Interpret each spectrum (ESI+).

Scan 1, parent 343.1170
{"mass_to_charge": [343.117,313.069,302.073,301.070,289.058,288.058,287.054,275.054,259.059,233.044,213.053], "relInt": [100.0,1.1,4.5,24.7,1.4,9.4,51.2,2.7,7.1,2.8,2.4], "annotation": ["precursor","","","C16H13O6+ (loss of C3H6)","","","C15H11O6+ (loss of C4H8)","C14H11O6+ (loss of C5H8)","C14H11O5+ (loss of C5H8O)","C12H9O5+","C13H9O3+"]}
Annotation?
Ion formula C19H19O6+; adduct and structure open. RT = 287 s

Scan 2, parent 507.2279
{"mass_to_charge": [256.134,239.126,238.122,225.112,224.106,134.094,122.059,117.068,106.036,105.032,91.054], "relInt": [6.7,14.1,100.0,3.2,11.0,2.7,9.0,18.4,3.3,43.1,2.1], "annotation": ["","","C16H16NO+","","C15H14NO+","","C7H8NO+","C9H9+","","C7H5O+ benzoyl",""]}
Best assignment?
Neutral formula C32H30N2O4 ([M+H]+); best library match Asperphenamate, SMILES O=C(NC(COC(=O)C(Cc1ccccc1)NC(=O)c1ccccc1)Cc1ccccc1)c1ccccc1. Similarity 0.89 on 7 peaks. RT = 298 s

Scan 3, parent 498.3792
{"mass_to_charge": [498.379,481.367,480.372,473.295,369.185,255.120,253.105,238.116,237.153,237.111,236.148,223.095,209.082,193.085,181.084,179.066,165.050,144.102,137.057,123.079,123.039,121.058], "relInt": [86.7,10.7,21.2,32.4,8.3,9.3,9.8,9.3,15.0,13.6,100.0,12.2,11.5,12.3,13.1,7.8,9.4,12.4,14.3,13.0,27.1,11.5], "annotation": ["precursor","","","","","","C13H17O5+","","","C13H17O4+","C10H22NO5+","C12H15O4+","","C11H13O3+","C10H13O3+","","","C7H14NO2+","","C8H11O+","",""]}
What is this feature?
Lipid: LDGTS 18:2 (C28H51NO6, [M+H]+). RT = 304 s

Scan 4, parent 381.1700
{"mass_to_charge": [381.172,353.174,340.163,339.158,338.150,312.168,311.164,293.152,283.168,282.162,282.125,269.152,267.101,254.092,237.089,225.092,213.089,209.089,189.054,188.046,123.115,109.100], "relInt": [13.1,10.3,4.4,26.9,5.0,21.7,100.0,3.9,5.4,3.1,5.8,9.4,5.9,3.9,3.2,3.3,3.2,3.1,4.7,3.9,4.6,2.9], "annotation": ["","C22H25O4+ (loss of CO)","","C21H23O4+ (loss of C2H2O)","","","C20H23O3+ (loss of C3H2O2)","","C19H23O2+ (loss of C4H2O3)","","","C18H21O2+","C17H15O3+","","","","","","C11H9O3+","","",""]}
What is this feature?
C23H25O5+; most likely C23H24O5 as [M+H]+. No structure assigned. RT = 325 s.
Chance of each structure for C23H24O5 [M+H]+: rotiorin, CCC(C)C=C(C)C=CC1=CC2=CC3=C(C(C)=O)C(=O)OC3(C)C(=O)C2=CO1 (0.35); CCC(C)C=C(C)C=CC1=CC2=CC(=O)C3(C)OC(=O)C(C(C)=O)=C3C2=CO1 (0.20); other (0.45)

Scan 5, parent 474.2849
{"mass_to_charge": [457.277,456.273,255.209,243.210,228.048,217.195,215.178,210.076,202.068,200.055,185.130,182.081,182.044,159.115,156.064,135.115,133.099,124.039,124.001,123.115,121.101,119.084], "relInt": [29.5,100.0,50.4,56.4,36.4,61.9,87.7,24.4,24.1,48.5,27.5,26.5,73.5,38.1,27.9,32.4,27.1,28.9,41.3,42.1,53.2,28.5], "annotation": ["","C27H38NO5+ (loss of H2O)","C19H27+","C18H27+","C9H10NO6+","C16H25+","C16H23+","","","","","C9H12NO3+","C8H8NO4+","","C7H10NO3+","","","C6H6NO2+","","C9H15+","C9H13+","C9H11+"]}
Best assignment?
Ion formula C27H40NO6+; adduct and structure open. RT = 342 s

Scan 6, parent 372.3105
{"mass_to_charge": [355.296,354.301,308.296,123.114,123.080,109.099,107.051,106.049,97.100,95.085,88.039,85.101,83.085,81.069,71.086,60.044], "relInt": [2.9,7.5,3.1,2.6,2.8,8.6,4.0,100.0,2.7,12.5,13.5,4.7,2.5,5.6,4.6,7.7], "annotation": ["","","","","","C8H13+","","C3H8NO3+","C7H13+","C7H11+","C3H6NO2+","C6H13+","C6H11+","C6H9+","",""]}
Annotation?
[M+H]+ of Ser-C18:0 (C21H41NO4); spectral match. CCCCCCCCCCCCCCCCCC(=O)NC(CO)C(=O)O The spectrum does not place double bonds or branches. RT = 355 s

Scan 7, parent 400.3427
{"mass_to_charge": [382.333,308.333,267.122,255.120,223.094,197.078,189.165,181.082,179.104,155.108,123.079,123.038,121.061,109.103,109.063,107.049,106.048,97.065,95.085,88.039,81.070,60.044], "relInt": [9.9,3.7,5.4,5.1,4.4,6.2,3.1,4.3,3.0,3.2,5.1,8.8,4.1,7.5,4.9,5.2,100.0,5.2,10.6,12.1,5.5,5.8], "annotation": ["","","","","","","","","","","C8H11O+","","","","","","C3H8NO3+","C6H9O+","C7H11+","C3H6NO2+","C6H9+","C2H6NO+"]}
What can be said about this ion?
Ion formula C23H46NO4+; adduct and structure open. Class: Carboxylic acids and derivatives. RT = 380 s

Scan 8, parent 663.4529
{"mass_to_charge": [663.458,661.466,609.399,608.395,607.391,553.331,552.331,551.327,497.275,496.268,495.264,440.204,439.203,383.140,197.076,181.081,123.040], "relInt": [14.7,2.2,3.3,12.7,31.0,4.1,27.6,67.4,4.4,31.7,100.0,12.9,35.8,3.6,2.2,2.8,2.3], "annotation": ["","","","","","","","C34H48O4P+","","","C30H40O4P+","","C26H32O4P+","C22H24O4P+","","",""]}
Identity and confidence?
Tris(2,4-di-tert-butylphenyl)phosphate, C42H63O4P, [M+H]+, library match (level 2). SMILES CC(C)(C)c1ccc(OP(=O)(Oc2ccc(C(C)(C)C)cc2C(C)(C)C)Oc2ccc(C(C)(C)C)cc2C(C)(C)C)c(C(C)(C)C)c1. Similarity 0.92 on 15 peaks. RT = 518 s

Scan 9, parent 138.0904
{"mass_to_charge": [138.091,136.110,136.075,122.089,121.087,120.080,110.093,109.087,108.081,106.060,105.043,104.050,96.080,95.072,95.049,94.065,93.070,91.057,80.049,79.053,77.039], "relInt": [100.0,3.2,2.9,3.0,24.9,7.4,6.0,3.1,13.0,2.4,5.6,4.5,3.2,12.1,2.3,21.6,2.3,2.5,3.0,2.4,3.4], "annotation": ["precursor","","","","C8H11N+•","C8H10N+ (loss of H2O)","","","","","","","C6H10N+ (loss of C2H2O)","","C6H7O+ (loss of C2H5N)","C6H8N+ (loss of C2H4O)","C7H9+ (loss of CH3NO)","","C5H6N+ (loss of C3H6O)","C6H7+ (loss of C2H5NO)",""]}
What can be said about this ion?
C8H12NO+; most likely C8H11NO as [M+H]+. No structure assigned. RT = 550 s

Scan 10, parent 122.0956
{"mass_to_charge": [122.095,120.081,108.079,107.072,106.064,105.044,94.066,93.057,91.054,81.070,80.057,80.048,79.054,77.038], "relInt": [100.0,14.2,3.5,28.1,30.3,6.5,1.5,1.8,1.8,3.5,4.2,3.3,16.1,6.9], "annotation": ["precursor","","","C7H9N+•","C7H8N+ (loss of CH4)","","","","C7H7+ (loss of CH5N)","C6H9+ (loss of C2H3N)","","C5H6N+ (loss of C3H6)","C6H7+ (loss of C2H5N)","C6H5+ (loss of C2H7N)"]}
Identity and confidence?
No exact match. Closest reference: 3,5-Dimethylpyridine, Cc1cncc(C)c1 ([M+H]+ 108.0808), shifted by +14.0157 (+CH2). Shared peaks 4, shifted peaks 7. So [M+H]+ of C8H11N. Probably one more CH2 (methylated form or homolog); the site is not known. The formula is firmer than the structure. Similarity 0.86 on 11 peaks. RT = 553 s

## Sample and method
Listed for the study as a whole: Acremonium antarcticum, Acremonium blochii, Acremonium furcatum, Acremonium persicinum
Instrument: impact HD
Preparation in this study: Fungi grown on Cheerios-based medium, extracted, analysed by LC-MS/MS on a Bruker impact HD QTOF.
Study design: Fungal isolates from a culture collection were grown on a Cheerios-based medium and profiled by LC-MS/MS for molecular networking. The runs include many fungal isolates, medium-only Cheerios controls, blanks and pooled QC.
Method: LC-MS/MS, Bruker impact HD
Medium: Cheerios-based medium
Study: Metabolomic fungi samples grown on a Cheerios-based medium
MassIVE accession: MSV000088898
